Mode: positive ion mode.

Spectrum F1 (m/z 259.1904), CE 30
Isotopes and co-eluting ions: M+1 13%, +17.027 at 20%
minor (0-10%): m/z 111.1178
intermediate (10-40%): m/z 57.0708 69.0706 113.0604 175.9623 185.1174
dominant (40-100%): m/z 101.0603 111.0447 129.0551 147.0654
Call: Likely formula C14H26O4 ([M+H]+, ion C14H27O4+). Class: Fatty Acyls. Confidence 0.98. Eluted at 58.7 min.
Chance of each structure for C14H26O4 [M+H]+: 49% Diisobutyl adipate, CC(C)COC(=O)CCCCC(=O)OCC(C)C; 13% dibutyladipate, CCCCOC(=O)CCCCC(=O)OCCCC; 38% none of these
Peaks: 57.0708 C4H9+; 69.0706 C5H9+ (loss of C9H18O4); 101.0603 C5H9O2+ (loss of C9H18O2); 111.0447 C6H7O2+ (loss of C8H20O2); 111.1178 C8H15+ (loss of C6H12O4); 113.0604 C6H9O2+ (loss of C8H18O2); 129.0551 C6H9O3+ (loss of C8H18O); 147.0654 C6H11O4+ (loss of C8H16); 185.1174 C10H17O3+ (loss of C4H10O)

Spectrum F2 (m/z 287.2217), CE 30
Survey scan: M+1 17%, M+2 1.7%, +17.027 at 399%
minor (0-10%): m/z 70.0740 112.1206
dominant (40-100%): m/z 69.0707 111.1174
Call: Best structure, with high confidence: 2,2,4-Trimethyl-1,3-pentadienol diisobutyrate, CC(C)C(=O)OCC(C)(C)C(OC(=O)C(C)C)C(C)C (C16H30O4, [M+H]+). Class: Carboxylic acids and derivatives. Confidence 0.93. Eluted at 58.8 min.
Chance of each structure for C16H30O4 [M+H]+: 93% 2,2,4-Trimethyl-1,3-pentadienol diisobutyrate, CC(C)C(=O)OCC(C)(C)C(OC(=O)C(C)C)C(C)C; 7% none of these
Peaks: 69.0707 C5H9+; 111.1174 C8H15+ (loss of C8H16O4)

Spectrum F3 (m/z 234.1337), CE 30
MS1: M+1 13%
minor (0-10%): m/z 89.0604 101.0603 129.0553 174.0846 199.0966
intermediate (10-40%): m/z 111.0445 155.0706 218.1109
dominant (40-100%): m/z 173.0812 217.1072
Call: The ion is C10H20NO5+. Confidence 1.00. Eluted at 58.9 min.
Peaks: 89.0604 C4H9O2+ (loss of C6H11NO3); 101.0603 C5H9O2+ (loss of C5H11NO3); 111.0445 C6H7O2+ (loss of C4H13NO3); 129.0553 C6H9O3+ (loss of C4H11NO2); 155.0706 C8H11O3+ (loss of C2H9NO2); 173.0812 C8H13O4+ (loss of C2H7NO); 199.0966 C10H15O4+ (loss of H2O + NH3); 217.1072 C10H17O5+ (loss of NH3)

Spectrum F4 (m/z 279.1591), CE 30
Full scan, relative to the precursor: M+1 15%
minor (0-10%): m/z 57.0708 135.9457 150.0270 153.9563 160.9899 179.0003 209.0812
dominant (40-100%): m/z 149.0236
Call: Likely formula C16H22O4 ([M+H]+, ion C16H23O4+). Class: Benzene and substituted derivatives. Confidence 1.00. Eluted at 58.9 min.
Chance of each structure for C16H22O4 [M+H]+: 30% Dibutyl phthalate, CCCCOC(=O)c1ccccc1C(=O)OCCCC; 9% Diisobutyl phthalate, CC(C)COC(=O)c1ccccc1C(=O)OCC(C)C; 61% none of these
Peaks: 57.0708 C4H9+; 149.0236 C8H5O3+ (loss of C8H18O)

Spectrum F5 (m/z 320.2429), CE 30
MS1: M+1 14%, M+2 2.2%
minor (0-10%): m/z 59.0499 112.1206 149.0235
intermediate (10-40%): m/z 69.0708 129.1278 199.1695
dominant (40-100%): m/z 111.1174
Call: Likely formula C16H30O5 ([M+NH4]+, ion C16H34NO5+). Confidence 0.96. Eluted at 59.0 min.
Peaks: 69.0708 C5H9+; 111.1174 C8H15+; 129.1278 C8H17O+ (loss of C8H17NO4); 199.1695 C12H23O2+ (loss of C4H11NO3)

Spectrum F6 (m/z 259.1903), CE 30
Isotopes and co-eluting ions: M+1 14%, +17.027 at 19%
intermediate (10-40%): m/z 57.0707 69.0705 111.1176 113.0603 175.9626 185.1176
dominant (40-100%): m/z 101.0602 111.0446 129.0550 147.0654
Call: Likely formula C14H26O4 ([M+H]+, ion C14H27O4+). Class: Fatty Acyls. Confidence 1.00. Eluted at 59.0 min.
Chance of each structure for C14H26O4 [M+H]+: 49% Diisobutyl adipate, CC(C)COC(=O)CCCCC(=O)OCC(C)C; 13% dibutyladipate, CCCCOC(=O)CCCCC(=O)OCCCC; 38% none of these
Peaks: 57.0707 C4H9+; 69.0705 C5H9+ (loss of C9H18O4); 101.0602 C5H9O2+ (loss of C9H18O2); 111.0446 C6H7O2+ (loss of C8H20O2); 111.1176 C8H15+ (loss of C6H12O4); 113.0603 C6H9O2+ (loss of C8H18O2); 129.0550 C6H9O3+ (loss of C8H18O); 147.0654 C6H11O4+ (loss of C8H16); 185.1176 C10H17O3+ (loss of C4H10O)

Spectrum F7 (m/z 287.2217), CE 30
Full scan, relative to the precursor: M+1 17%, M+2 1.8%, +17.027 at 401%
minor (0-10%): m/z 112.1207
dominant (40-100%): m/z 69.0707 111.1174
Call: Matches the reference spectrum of 2,2,4-Trimethyl-1,3-pentadienol diisobutyrate. Formula C16H30O4, ion [M+H]+, structure CC(C)C(OC(=O)C(C)C)C(C)(C)COC(=O)C(C)C. (Organic acids and derivatives / Carboxylic acids and derivatives). Eluted at 59.1 min.
Peaks: 69.0707 C5H9+; 111.1174 C8H15+ (loss of C8H16O4)

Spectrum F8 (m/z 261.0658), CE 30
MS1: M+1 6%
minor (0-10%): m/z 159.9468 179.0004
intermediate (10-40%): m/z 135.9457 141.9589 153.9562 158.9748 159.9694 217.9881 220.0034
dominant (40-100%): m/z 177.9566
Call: No annotation. Eluted at 59.1 min.

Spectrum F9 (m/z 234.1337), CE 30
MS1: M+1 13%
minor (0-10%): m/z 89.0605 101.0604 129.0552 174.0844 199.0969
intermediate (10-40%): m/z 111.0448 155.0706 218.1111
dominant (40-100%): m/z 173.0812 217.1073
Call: The ion is C10H20NO5+. Confidence 1.00. Eluted at 59.2 min.
Peaks: 89.0605 C4H9O2+ (loss of C6H11NO3); 101.0604 C5H9O2+ (loss of C5H11NO3); 111.0448 C6H7O2+ (loss of C4H13NO3); 129.0552 C6H9O3+ (loss of C4H11NO2); 155.0706 C8H11O3+ (loss of C2H9NO2); 173.0812 C8H13O4+ (loss of C2H7NO); 199.0969 C10H15O4+ (loss of H2O + NH3); 217.1073 C10H17O5+ (loss of NH3)

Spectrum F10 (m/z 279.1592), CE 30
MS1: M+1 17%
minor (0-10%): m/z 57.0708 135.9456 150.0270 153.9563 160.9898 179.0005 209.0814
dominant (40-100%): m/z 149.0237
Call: Likely formula C16H22O4 ([M+H]+, ion C16H23O4+). Class: Benzene and substituted derivatives. Confidence 1.00. Eluted at 59.2 min.
Chance of each structure for C16H22O4 [M+H]+: 30% Dibutyl phthalate, CCCCOC(=O)c1ccccc1C(=O)OCCCC; 9% Diisobutyl phthalate, CC(C)COC(=O)c1ccccc1C(=O)OCC(C)C; 61% none of these
Peaks: 57.0708 C4H9+; 149.0237 C8H5O3+ (loss of C8H18O)

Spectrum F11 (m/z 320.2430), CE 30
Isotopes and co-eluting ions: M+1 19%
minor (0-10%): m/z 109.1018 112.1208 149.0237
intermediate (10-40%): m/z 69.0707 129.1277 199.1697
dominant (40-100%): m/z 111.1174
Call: The ion is C16H34NO5+. Confidence 0.99. Eluted at 59.2 min.
Peaks: 69.0707 C5H9+; 111.1174 C8H15+; 129.1277 C8H17O+ (loss of C8H17NO4); 199.1697 C12H23O2+ (loss of C4H11NO3)

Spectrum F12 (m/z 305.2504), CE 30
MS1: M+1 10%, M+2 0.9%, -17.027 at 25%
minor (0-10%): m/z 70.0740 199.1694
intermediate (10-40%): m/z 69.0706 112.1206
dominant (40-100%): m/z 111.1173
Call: Unknown. Eluted at 59.3 min.

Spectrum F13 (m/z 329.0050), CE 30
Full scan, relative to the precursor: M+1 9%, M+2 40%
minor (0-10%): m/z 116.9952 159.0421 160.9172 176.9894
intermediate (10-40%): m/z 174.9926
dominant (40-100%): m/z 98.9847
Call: No confident match or formula. Eluted at 59.3 min.

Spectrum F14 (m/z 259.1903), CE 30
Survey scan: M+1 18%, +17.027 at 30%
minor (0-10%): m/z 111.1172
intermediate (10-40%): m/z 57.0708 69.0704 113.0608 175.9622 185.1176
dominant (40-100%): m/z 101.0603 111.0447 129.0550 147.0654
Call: Likely formula C14H26O4 ([M+H]+, ion C14H27O4+). Class: Fatty Acyls. Confidence 0.99. Eluted at 59.3 min.
Chance of each structure for C14H26O4 [M+H]+: 49% Diisobutyl adipate, CC(C)COC(=O)CCCCC(=O)OCC(C)C; 13% dibutyladipate, CCCCOC(=O)CCCCC(=O)OCCCC; 38% none of these
Peaks: 57.0708 C4H9+; 69.0704 C5H9+ (loss of C9H18O4); 101.0603 C5H9O2+ (loss of C9H18O2); 111.0447 C6H7O2+ (loss of C8H20O2); 111.1172 C8H15+ (loss of C6H12O4); 113.0608 C6H9O2+ (loss of C8H18O2); 129.0550 C6H9O3+ (loss of C8H18O); 147.0654 C6H11O4+ (loss of C8H16); 185.1176 C10H17O3+ (loss of C4H10O)

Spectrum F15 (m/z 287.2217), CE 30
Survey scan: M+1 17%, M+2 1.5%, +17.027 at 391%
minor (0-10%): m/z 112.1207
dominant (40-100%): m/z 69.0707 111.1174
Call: Best structure, with high confidence: 2,2,4-Trimethyl-1,3-pentadienol diisobutyrate, CC(C)C(=O)OCC(C)(C)C(OC(=O)C(C)C)C(C)C (C16H30O4, [M+H]+). Class: Carboxylic acids and derivatives. Confidence 0.93. Eluted at 59.4 min.
Chance of each structure for C16H30O4 [M+H]+: 93% 2,2,4-Trimethyl-1,3-pentadienol diisobutyrate, CC(C)C(=O)OCC(C)(C)C(OC(=O)C(C)C)C(C)C; 7% none of these
Peaks: 69.0707 C5H9+; 111.1174 C8H15+ (loss of C8H16O4)

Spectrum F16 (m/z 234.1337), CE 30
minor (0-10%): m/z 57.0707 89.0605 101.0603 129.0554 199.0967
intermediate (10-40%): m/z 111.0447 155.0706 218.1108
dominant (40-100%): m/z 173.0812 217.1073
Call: The ion is C10H20NO5+. Confidence 1.00. Eluted at 59.4 min.
Peaks: 57.0707 C4H9+ (loss of C6H11NO5); 89.0605 C4H9O2+ (loss of C6H11NO3); 101.0603 C5H9O2+ (loss of C5H11NO3); 111.0447 C6H7O2+ (loss of C4H13NO3); 129.0554 C6H9O3+ (loss of C4H11NO2); 155.0706 C8H11O3+ (loss of C2H9NO2); 173.0812 C8H13O4+ (loss of C2H7NO); 199.0967 C10H15O4+ (loss of H2O + NH3); 217.1073 C10H17O5+ (loss of NH3)

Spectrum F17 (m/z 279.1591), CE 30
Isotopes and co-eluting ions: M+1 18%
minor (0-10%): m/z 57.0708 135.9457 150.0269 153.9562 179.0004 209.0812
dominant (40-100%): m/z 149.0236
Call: Likely formula C16H22O4 ([M+H]+, ion C16H23O4+). Class: Benzene and substituted derivatives. Confidence 1.00. Eluted at 59.5 min.
Chance of each structure for C16H22O4 [M+H]+: 30% Dibutyl phthalate, CCCCOC(=O)c1ccccc1C(=O)OCCCC; 9% Diisobutyl phthalate, CC(C)COC(=O)c1ccccc1C(=O)OCC(C)C; 61% none of these
Peaks: 57.0708 C4H9+; 149.0236 C8H5O3+ (loss of C8H18O)

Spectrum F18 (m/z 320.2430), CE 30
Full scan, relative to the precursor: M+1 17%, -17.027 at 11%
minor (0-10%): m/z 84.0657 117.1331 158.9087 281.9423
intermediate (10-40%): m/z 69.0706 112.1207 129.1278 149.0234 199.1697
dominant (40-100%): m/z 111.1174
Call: Likely formula C16H30O5 ([M+NH4]+, ion C16H34NO5+). Confidence 0.94. Eluted at 59.5 min.
Peaks: 69.0706 C5H9+; 111.1174 C8H15+; 129.1278 C8H17O+ (loss of C8H17NO4); 199.1697 C12H23O2+ (loss of C4H11NO3)

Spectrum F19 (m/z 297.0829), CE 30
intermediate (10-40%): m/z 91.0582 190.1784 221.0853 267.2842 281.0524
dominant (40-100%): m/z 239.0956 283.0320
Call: Not annotated. Eluted at 59.6 min.

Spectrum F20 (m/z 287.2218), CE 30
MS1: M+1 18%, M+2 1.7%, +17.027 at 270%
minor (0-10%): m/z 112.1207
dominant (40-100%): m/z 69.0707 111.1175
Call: Best structure, with high confidence: 2,2,4-Trimethyl-1,3-pentadienol diisobutyrate, CC(C)C(=O)OCC(C)(C)C(OC(=O)C(C)C)C(C)C (C16H30O4, [M+H]+). Class: Carboxylic acids and derivatives. Confidence 0.93. Eluted at 59.7 min.
Chance of each structure for C16H30O4 [M+H]+: 93% 2,2,4-Trimethyl-1,3-pentadienol diisobutyrate, CC(C)C(=O)OCC(C)(C)C(OC(=O)C(C)C)C(C)C; 7% none of these
Peaks: 69.0707 C5H9+; 111.1175 C8H15+ (loss of C8H16O4)

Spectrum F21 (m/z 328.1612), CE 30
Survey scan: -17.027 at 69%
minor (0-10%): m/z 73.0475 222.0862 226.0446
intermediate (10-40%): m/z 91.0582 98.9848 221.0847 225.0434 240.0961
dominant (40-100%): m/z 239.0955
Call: Unknown. Eluted at 59.7 min.

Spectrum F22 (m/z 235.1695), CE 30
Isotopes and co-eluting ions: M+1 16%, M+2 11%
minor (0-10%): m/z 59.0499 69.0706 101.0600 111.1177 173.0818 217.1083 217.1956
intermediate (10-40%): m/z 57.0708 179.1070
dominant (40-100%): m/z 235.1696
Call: The ion is C15H23O2+. Confidence 0.96. Eluted at 59.8 min.
Peaks: 57.0708 C4H9+ (loss of C11H14O2); 59.0499 C3H7O+ (loss of C12H16O); 69.0706 C5H9+ (loss of C10H14O2); 101.0600 C5H9O2+ (loss of C10H14); 111.1177 C8H15+ (loss of C7H8O2); 179.1070 C11H15O2+ (loss of C4H8); 235.1696 precursor

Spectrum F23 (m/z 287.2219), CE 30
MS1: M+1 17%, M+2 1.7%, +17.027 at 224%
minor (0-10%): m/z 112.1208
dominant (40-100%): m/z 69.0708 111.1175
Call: Best structure, with high confidence: 2,2,4-Trimethyl-1,3-pentadienol diisobutyrate, CC(C)C(=O)OCC(C)(C)C(OC(=O)C(C)C)C(C)C (C16H30O4, [M+H]+). Class: Carboxylic acids and derivatives. Confidence 0.93. Eluted at 59.9 min.
Chance of each structure for C16H30O4 [M+H]+: 93% 2,2,4-Trimethyl-1,3-pentadienol diisobutyrate, CC(C)C(=O)OCC(C)(C)C(OC(=O)C(C)C)C(C)C; 7% none of these
Peaks: 69.0708 C5H9+; 111.1175 C8H15+ (loss of C8H16O4)

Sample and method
Species named by the depositors: Reticulitermes speratus
Mass spectrometer: Q Exactive
This injection: organism: Reticulitermes speratus; isolate: KF_MT552; tissue: King food
